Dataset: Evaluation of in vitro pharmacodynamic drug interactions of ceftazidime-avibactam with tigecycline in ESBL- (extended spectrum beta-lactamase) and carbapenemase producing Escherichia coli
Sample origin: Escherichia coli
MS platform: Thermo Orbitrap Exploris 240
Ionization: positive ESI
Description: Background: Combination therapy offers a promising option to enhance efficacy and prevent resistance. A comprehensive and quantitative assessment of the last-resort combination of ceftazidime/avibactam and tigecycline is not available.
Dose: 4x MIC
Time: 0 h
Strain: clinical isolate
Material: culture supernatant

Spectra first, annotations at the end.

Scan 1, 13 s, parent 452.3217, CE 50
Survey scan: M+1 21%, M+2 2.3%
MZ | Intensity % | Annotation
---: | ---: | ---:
57.070 | 42 | C4H9+
83.049 | 42 | C5H7O+
89.060 | 100 | C4H9O2+
109.904 | 36 | 
111.045 | 45 | C6H7O2+
143.167 | 36 | 
155.070 | 52 | C8H11O3+
173.084 | 36 | C11H11NO+•
293.078 | 35 | 
397.034 | 36 | 
Scan 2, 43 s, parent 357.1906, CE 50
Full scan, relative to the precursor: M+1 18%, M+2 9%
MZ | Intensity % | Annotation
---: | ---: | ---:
69.033 | 14 | C4H5O+
93.070 | 8 | C7H9+
105.070 | 8 | C8H9+
107.085 | 23 | C8H11+
119.086 | 10 | C9H11+
121.101 | 39 | C9H13+
131.086 | 8 | C10H11+
135.080 | 24 | C9H11O+
135.116 | 9 | C10H15+
149.096 | 19 | C10H13O+
149.132 | 18 | C11H17+
159.117 | 28 | C12H15+
163.112 | 19 | C11H15O+
177.127 | 100 | C12H17O+
191.107 | 13 | C12H15O2+
205.122 | 80 | C13H17O2+
237.149 | 11 | C14H21O3+
265.144 | 13 | C15H21O4+
Scan 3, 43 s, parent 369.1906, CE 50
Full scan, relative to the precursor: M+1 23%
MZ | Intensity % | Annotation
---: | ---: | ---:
69.034 | 11 | C4H5O+
105.070 | 23 | C8H9+
119.085 | 37 | C9H11+
131.086 | 12 | C10H11+
133.102 | 11 | C10H13+
147.081 | 10 | C10H11O+
147.117 | 34 | C11H15+
157.101 | 25 | C12H13+
161.096 | 18 | C11H13O+
175.112 | 66 | C12H15O+
185.096 | 12 | C13H13O+
189.091 | 10 | C12H13O2+
203.106 | 100 | C13H15O2+
217.123 | 11 | C14H17O2+
231.101 | 13 | 
235.134 | 10 | 
249.149 | 8 | C15H21O3+
263.128 | 14 | C15H19O4+
Scan 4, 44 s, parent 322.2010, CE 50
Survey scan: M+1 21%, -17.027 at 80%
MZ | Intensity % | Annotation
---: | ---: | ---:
128.061 | 7 | 
129.070 | 10 | C10H9+
143.085 | 100 | C11H11+
149.057 | 6 | 
185.132 | 15 | C14H17+
199.113 | 7 | 
211.755 | 6 | 
213.128 | 16 | C15H17O+
218.129 | 9 | 
245.154 | 8 | C16H21O2+
Scan 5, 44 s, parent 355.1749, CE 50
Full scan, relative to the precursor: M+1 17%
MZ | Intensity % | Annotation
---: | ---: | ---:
73.047 | 92 | 
91.058 | 24 | 
105.070 | 34 | C8H9+
114.073 | 16 | 
119.085 | 35 | C9H11+
142.078 | 17 | C11H10+•
147.081 | 13 | C10H11O+
147.117 | 36 | C11H15+
157.101 | 23 | C12H13+
161.096 | 29 | C11H13O+
175.112 | 74 | C12H15O+
189.091 | 19 | C12H13O2+
203.107 | 100 | C13H15O2+
217.123 | 13 | C14H17O2+
235.133 | 17 | C14H19O3+
263.127 | 14 | C15H19O4+
268.978 | 14 | 
285.009 | 39 | 

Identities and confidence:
1 (452.3217): Ion formula C22H46NO8+; adduct and structure open. Estimated probability 0.98.
2 (357.1906): Ion C18H29O7+, likely [M+H]+ of C18H28O7; structure open. Estimated probability 0.94.
3 (369.1906): Ion C19H29O7+, likely [M+H]+ of C19H28O7; structure open.
4 (322.2010): Ion C18H28NO4+, likely [M+NH4]+ of C18H24O4; structure open. Estimated probability 0.92.
5 (355.1749): Ion C18H27O7+, likely [M+H]+ of C18H26O7; structure open. Estimated probability 0.97.
